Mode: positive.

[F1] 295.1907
minor (4-15%) | 107.0854 [C8H11+ loss of C9H16O4] / 111.0441 [C6H7O2+ loss of C11H20O2] / 119.0854 [C9H11+ loss of C8H16O4] / 121.1012 [C9H13+ loss of C8H14O4] / 123.0803 [C8H11O+ loss of C9H16O3] / 147.1170 [C11H15+ loss of C6H12O4] / 149.0962 [C10H13O+ loss of C7H14O3]
major (15-50%) | 81.0700 [C6H9+] / 95.0856 [C7H11+] / 231.1743 [C16H23O+ loss of CH2O2 + H2O] / 249.1849 [C16H25O2+ loss of CH2O2] / 295.1895 [C17H27O4+ precursor]
dominant (>50%) | 137.0596 [C8H9O2+ loss of C9H18O2] / 277.1801 [C17H25O3+ loss of H2O]
-> C17H27O4+; most likely C17H26O4 as [M+H]+. No structure assigned. Confidence 0.83. Retention 534 s.

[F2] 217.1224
minor (4-15%) | 77.0058 / 83.0493 [C5H7O+ loss of C9H10O] / 97.1013 [C7H13+ loss of C7H4O2] / 131.0854 [C10H11+ loss of C4H6O2] / 143.0855 [C11H11+ loss of C3H6O2] / 173.1325 [C13H17+ loss of CO2]
major (15-50%) | 156.0934 [C12H12+•] / 175.1116 [C12H15O+ loss of C2H2O] / 189.1274 [C13H17O+ loss of CO] / 199.1116 [C14H15O+ loss of H2O]
dominant (>50%) | 111.0441 [C6H7O2+ loss of C8H10] / 157.1012 [C12H13+ loss of C2H4O2] / 171.1167 [C13H15+ loss of CH2O2] / 217.1226 [C14H17O2+ precursor]
-> Ion formula C14H17O2+; adduct and structure open. Confidence 0.99. Retention 537 s.

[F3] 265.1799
major (15-50%) | 95.0856 [C7H11+ loss of C9H14O3] / 105.0699 [C8H9+ loss of C8H16O3] / 107.0856 [C8H11+ loss of C8H14O3] / 109.1012 [C8H13+ loss of C8H12O3] / 119.0856 [C9H11+ loss of C7H14O3] / 121.1011 [C9H13+ loss of C7H12O3] / 133.1012 [C10H13+ loss of C6H12O3] / 145.1012 [C11H13+ loss of C5H12O3] / 149.0961 [C10H13O+ loss of C6H12O2] / 159.1170 [C12H15+ loss of C4H10O3] / 201.1639 [C15H21+ loss of CH2O2 + H2O] / 219.1741 [C15H23O+ loss of CH2O2]
dominant (>50%) | 247.1694 [C16H23O2+ loss of H2O] / 265.1795 [C16H25O3+ precursor]
-> Ion formula C16H25O3+; adduct and structure open. Confidence 1.00. Retention 538 s.

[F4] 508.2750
trace (<4%) | 105.0546 / 155.0702 / 269.1384 / 305.1600
minor (4-15%) | 87.0441 [C4H7O2+] / 183.1016 [C10H15O3+] / 187.0965 [C9H15O4+] / 201.1120 [C10H17O4+] / 205.1071 [C9H17O5+] / 287.1483 [C14H23O6+]
major (15-50%) | 169.0860 [C9H13O3+]
dominant (>50%) | 83.0493 [C5H7O+] / 101.0597 [C5H9O2+]
-> C23H42NO11+; most likely C23H38O11 as [M+NH4]+. No structure assigned. Likely class: Carboxylic acids and derivatives. Confidence 1.00. Retention 540 s.

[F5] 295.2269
major (15-50%) | 81.0701 [C6H9+] / 93.0700 [C7H9+] / 95.0855 [C7H11+] / 105.0699 [C8H9+ loss of C10H22O3] / 107.0856 [C8H11+ loss of C10H20O3] / 109.0649 [C7H9O+ loss of C11H22O2] / 109.1012 [C8H13+ loss of C10H18O3] / 121.1012 [C9H13+ loss of C9H18O3] / 131.0855 [C10H11+ loss of C8H20O3] / 149.0961 [C10H13O+ loss of C8H18O2] / 151.1119 [C10H15O+ loss of C8H16O2] / 172.1414
dominant (>50%) | 277.2160 [C18H29O2+ loss of H2O] / 295.2259 [C18H31O3+ precursor]
-> Ion formula C18H31O3+; adduct and structure open. Confidence 1.00. Retention 543 s.

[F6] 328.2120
minor (4-15%) | 107.0855 [C8H11+] / 161.1322 [C12H17+ loss of C5H13NO5] / 215.1429 [C15H19O+ loss of C2H11NO4] / 219.1015 / 265.1797 [C16H25O3+ loss of CH5NO2]
major (15-50%) | 149.0961 [C10H13O+ loss of C7H17NO4] / 191.1065 / 201.1635 / 247.1693 [C16H23O2+ loss of CH7NO3] / 257.1537 [C17H21O2+ loss of H9NO3] / 311.1856 [C17H27O5+ loss of NH3]
dominant (>50%) | 229.1588 [C16H21O+ loss of CH9NO4] / 275.1642 [C17H23O3+ loss of 2 H2O + NH3] / 293.1751 [C17H25O4+ loss of H2O + NH3]
-> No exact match. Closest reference: Isolactarorufin, CC1(C)CC2C(C1)C(C)(O)C13CC1(COC3=O)C2O ([M+NH4]+ 284.1856), shifted by +44.0262 (+C2H4O). Formula C17H26O5, [M+NH4]+. Treat the relationship as a lead only. Retention 543 s.

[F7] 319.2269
minor (4-15%) | 109.1011 [C8H13+] / 121.1012 [C9H13+ loss of C11H18O3] / 145.1013 [C11H13+ loss of C9H18O3] / 147.1168 [C11H15+ loss of C9H16O3] / 238.1155 / 301.1792
major (15-50%) | 93.0699 [C7H9+] / 107.0855 [C8H11+] / 119.0855 [C9H11+] / 270.1420 / 283.2054 [C20H27O+ loss of 2 H2O] / 301.2161 [C20H29O2+ loss of H2O]
dominant (>50%) | 135.1167 [C10H15+ loss of C10H16O3] / 319.2269 [C20H31O3+ precursor]
-> Ion formula C20H31O3+; adduct and structure open. Confidence 1.00. Retention 543 s.

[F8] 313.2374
major (15-50%) | 81.0700 [C6H9+] / 93.0699 [C7H9+] / 107.0855 [C8H11+] / 109.1012 [C8H13+] / 119.0855 [C9H11+ loss of C9H22O4] / 139.1117 [C9H15O+ loss of C9H18O3] / 147.1168 [C11H15+ loss of C7H18O4] / 165.1274 [C11H17O+ loss of C7H16O3]
dominant (>50%) | 85.1013 [C6H13+] / 95.0855 [C7H11+] / 113.0960 [C7H13O+] / 121.1011 [C9H13+ loss of C9H20O4] / 277.2162 [C18H29O2+ loss of 2 H2O] / 295.2273 [C18H31O3+ loss of H2O]
-> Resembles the [M+H-H2O]+ spectrum of FA 18:2;O3 (m/z 311.2217); the precursor differs by +H2. Ion formula C18H33O4+. Treat the relationship as a lead only. Retention 544 s.

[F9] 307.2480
major (15-50%) | 95.0855 [C7H11+] / 109.1012 [C8H13+ loss of C8H22O5] / 119.0857 [C9H11+ loss of C7H24O5] / 121.1011 [C9H13+ loss of C7H22O5] / 133.1012 [C10H13+ loss of C6H22O5] / 159.1169 [C12H15+ loss of C4H20O5] / 247.1325 / 261.1853 / 271.1700 / 289.2164
dominant (>50%) | 115.1117 [C7H15O+ loss of C9H20O4] / 117.0910 [C6H13O2+ loss of C10H22O3] / 173.1535 [C10H21O2+ loss of C6H14O3] / 289.1804
-> C16H35O5+; most likely C16H34O5 as [M+H]+. No structure assigned. Likely class: Organooxygen compounds. Confidence 0.92. Retention 544 s.

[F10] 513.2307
trace (<4%) | 141.0523 [C5H10NaO3+] / 413.1772 [C18H30NaO9+ loss of C5H8O2]
minor (4-15%) | 195.0626 [C8H12NaO4+] / 223.0940 [C10H16NaO4+] / 227.0888 [C9H16NaO5+] / 327.1413 [C14H24NaO7+ loss of C9H14O4] / 341.1573 [C15H26NaO7+ loss of C8H12O4] / 427.1935 [C19H32NaO9+ loss of C4H6O2]
major (15-50%) | 209.0784 [C9H14NaO4+] / 241.1046 [C10H18NaO5+] / 295.1151 [C13H20NaO6+] / 309.1308 [C14H22NaO6+] / 395.1677 [C18H28NaO8+ loss of C5H10O3]
dominant (>50%) | 513.2301 [C23H38NaO11+ precursor]
-> C23H38NaO11+; most likely C23H38O11 as [M+Na]+. No structure assigned. Confidence 0.98. Retention 545 s.

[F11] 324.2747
minor (4-15%) | 95.0858 [C7H11+] / 97.1013 [C7H13+] / 151.0752 / 169.0861 / 205.1227 / 247.1693 / 261.1844
major (15-50%) | 117.0910 [C6H13O2+] / 247.1331 / 289.1797 / 307.1907 / 307.2477 [C16H35O5+ loss of NH3]
dominant (>50%) | 115.1118 [C7H15O+] / 173.1537 [C10H21O2+ loss of C6H17NO3]
-> C16H38NO5+; most likely C16H34O5 as [M+NH4]+. No structure assigned. Likely class: Organooxygen compounds. Confidence 0.94. Retention 546 s.
Ranked candidates for C16H34O5 [M+NH4]+: CCCCOCC(C)OCC(C)OCC(C)OCC(C)O, p=0.45; 3-[3-[3-(3-butoxypropoxy)propoxy]propoxy]propan-1-ol, CCCCOCCCOCCCOCCCOCCCO, p=0.16; 2-[2-[2-(2-butoxypropoxy)propoxy]propoxy]propan-1-ol, CCCCOC(C)COC(C)COC(C)COC(C)CO, p=0.04; none of these, p=0.35

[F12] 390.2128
trace (<4%) | 107.0855 / 109.1012 / 147.0651
minor (4-15%) | 83.0493 [C5H7O+] / 95.0856 [C7H11+] / 123.0806 [C8H11O+] / 227.1274 [C12H19O4+ loss of C6H13NO4] / 245.1378 [C12H21O5+ loss of C6H11NO3]
major (15-50%) | 101.0597 [C5H9O2+] / 111.0440 [C6H7O2+] / 129.0545 [C6H9O3+] / 169.0860 [C9H13O3+]
dominant (>50%) | 187.0964 [C9H15O4+] / 373.1857 [C18H29O8+ loss of NH3]
-> Ion formula C18H32NO8+; adduct and structure open. Likely class: Carboxylic acids and derivatives. Confidence 1.00. Retention 549 s.

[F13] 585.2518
minor (4-15%) | 195.0627 [C8H12NaO4+] / 213.0730 [C8H14NaO5+] / 227.0890 [C9H16NaO5+] / 281.0992 [C12H18NaO6+] / 309.1309 [C14H22NaO6+] / 381.1520 [C17H26NaO8+] / 395.1671 [C18H28NaO8+ loss of C8H14O5] / 413.1775 [C18H30NaO9+ loss of C8H12O4] / 481.2040 [C22H34NaO10+ loss of C4H8O3] / 499.2150 [C22H36NaO11+ loss of C4H6O2]
major (15-50%) | 209.0784 [C9H14NaO4+] / 295.1152 [C13H20NaO6+] / 313.1256 [C13H22NaO7+]
dominant (>50%) | 585.2512 [C26H42NaO13+ precursor]
-> C26H42NaO13+; most likely C26H42O13 as [M+Na]+. No structure assigned. Confidence 0.99. Retention 549 s.

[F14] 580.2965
trace (<4%) | 259.1166 / 359.1701
minor (4-15%) | 105.0547 [C4H9O3+] / 173.0808 [C8H13O4+] / 183.1019 [C10H15O3+] / 187.0966 [C9H15O4+] / 191.0917 [C8H15O5+] / 255.1225 [C13H19O5+] / 273.1331 [C13H21O6+]
major (15-50%) | 87.0442 [C4H7O2+] / 101.0598 [C5H9O2+] / 155.0703 [C8H11O3+] / 169.0860 [C9H13O3+]
dominant (>50%) | 83.0493 [C5H7O+]
-> C26H46NO13+; most likely C26H42O13 as [M+NH4]+. No structure assigned. Likely class: Carboxylic acids and derivatives. Confidence 1.00. Retention 550 s.

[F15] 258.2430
minor (4-15%) | 95.0854 [C7H11+ loss of C8H21NO2] / 121.1011 [C9H13+ loss of C6H19NO2] / 135.1165 [C10H15+ loss of C5H17NO2] / 163.1116 / 163.1483 [C12H19+ loss of C3H13NO2] / 167.1065 / 212.2372 [C14H30N+ loss of CH2O2] / 241.1434 / 241.1801
major (15-50%) | 76.0396 [C2H6NO2+ loss of C13H26] / 85.1013 [C6H13+ loss of C9H19NO2] / 223.1694 / 226.1800
dominant (>50%) | 258.2431 [C15H32NO2+ precursor]
-> Ion formula C15H32NO2+; adduct and structure open. Confidence 0.92. Retention 552 s.

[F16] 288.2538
minor (4-15%) | 85.1012 [C6H13+] / 227.2006 [C14H27O2+ loss of C2H7NO] / 270.2788
dominant (>50%) | 88.0757 [C4H10NO+] / 106.0862 [C4H12NO2+ loss of C12H22O]
-> Lauryl diethanolamide, CCCCCCCCCCCC(=O)N(CCO)CCO or a close isomer (C16H33NO3, [M+H]+). Likely class: Fatty Acyls. Confidence 0.99. Retention 553 s.
Ranked candidates for C16H33NO3 [M+H]+: Lauryl diethanolamide, CCCCCCCCCCCC(=O)N(CCO)CCO, p=0.16; none of these, p=0.84

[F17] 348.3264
trace (<4%) | 81.0700 [C6H9+] / 95.0855 [C7H11+] / 109.1013 [C8H13+] / 119.0852 [C9H11+] / 151.1116 / 238.2528 [C16H32N+ loss of C7H10O] / 277.2160 / 285.1846 / 313.1785 / 331.1901
minor (4-15%) | 240.2686 [C16H34N+ loss of C7H8O]
major (15-50%) | 91.0543 [C7H7+] / 256.2634 [C16H34NO+ loss of C7H8]
dominant (>50%) | 348.3262 [C23H42NO+ precursor]
-> Ion formula C23H42NO+; adduct and structure open. Likely class: Benzene and substituted derivatives. Confidence 1.00. Retention 558 s.

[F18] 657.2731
minor (4-15%) | 209.0783 [C9H14NaO4+] / 213.0731 [C8H14NaO5+] / 299.1105 [C12H20NaO7+] / 367.1364 [C16H24NaO8+] / 385.1469 [C16H26NaO9+] / 399.1627 [C17H28NaO9+] / 467.1893 [C21H32NaO10+ loss of C8H14O5] / 485.1998 [C21H34NaO11+ loss of C8H12O4] / 553.2268
major (15-50%) | 195.0627 [C8H12NaO4+] / 281.0995 [C12H18NaO6+] / 295.1151 [C13H20NaO6+] / 381.1520 [C17H26NaO8+]
dominant (>50%) | 657.2722 [C29H46NaO15+ precursor]
-> C29H46NaO15+; most likely C29H46O15 as [M+Na]+. No structure assigned. Likely class: Carboxylic acids and derivatives. Confidence 0.97. Retention 558 s.
Ranked candidates for C29H46O15 [M+Na]+: COC(=O)CC(C)OC(=O)CC(C)OC(=O)CC(C)OC(=O)CC(C)OC(=O)CC(C)OC(=O)CC(C)OC(=O)CC(C)O (in silico), p=0.18; none of these, p=0.82

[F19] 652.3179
minor (4-15%) | 101.0598 [C5H9O2+] / 191.0918 [C8H15O5+] / 241.1072 [C12H17O5+] / 255.1223 [C13H19O5+] / 273.1331 [C13H21O6+] / 277.1278 [C12H21O7+] / 345.1541 [C16H25O8+] / 359.1706 [C17H27O8+]
major (15-50%) | 87.0442 [C4H7O2+] / 169.0859 [C9H13O3+] / 173.0810 [C8H13O4+] / 259.1179 [C12H19O6+]
dominant (>50%) | 83.0493 [C5H7O+] / 155.0703 [C8H11O3+]
-> C29H50NO15+; most likely C29H46O15 as [M+NH4]+. No structure assigned. Likely class: Carboxylic acids and derivatives. Confidence 0.99. Retention 558 s.

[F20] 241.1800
major (15-50%) | 83.0856 [C6H11+ loss of C8H14O3] / 93.0699 [C7H9+ loss of C7H16O3] / 109.0649 [C7H9O+ loss of C7H16O2] / 135.1168 [C10H15+ loss of C4H10O3] / 177.1638 [C13H21+ loss of CH2O2 + H2O] / 209.0597
dominant (>50%) | 81.0701 [C6H9+ loss of C8H16O3] / 95.0855 [C7H11+ loss of C7H14O3] / 107.0855 [C8H11+ loss of C6H14O3] / 109.1012 [C8H13+ loss of C6H12O3] / 121.1012 [C9H13+ loss of C5H12O3] / 123.1168 [C9H15+ loss of C5H10O3] / 167.1067 [C10H15O2+ loss of C4H10O] / 223.1691 [C14H23O2+ loss of H2O]
-> C14H25O3+; most likely C14H24O3 as [M+H]+. No structure assigned. Confidence 0.87. Retention 559 s.

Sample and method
Source given for the study: environmental samples
MS platform: Q Exactive
Preparation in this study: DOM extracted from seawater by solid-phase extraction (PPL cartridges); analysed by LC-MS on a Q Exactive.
Sample metadata: material: coral reef seawater dissolved organic matter; setting: coral reef; extract: solid-phase extraction (PPL); method: Q Exactive LC-MS
Title: DOM - Curacao Coral Reef
Tags: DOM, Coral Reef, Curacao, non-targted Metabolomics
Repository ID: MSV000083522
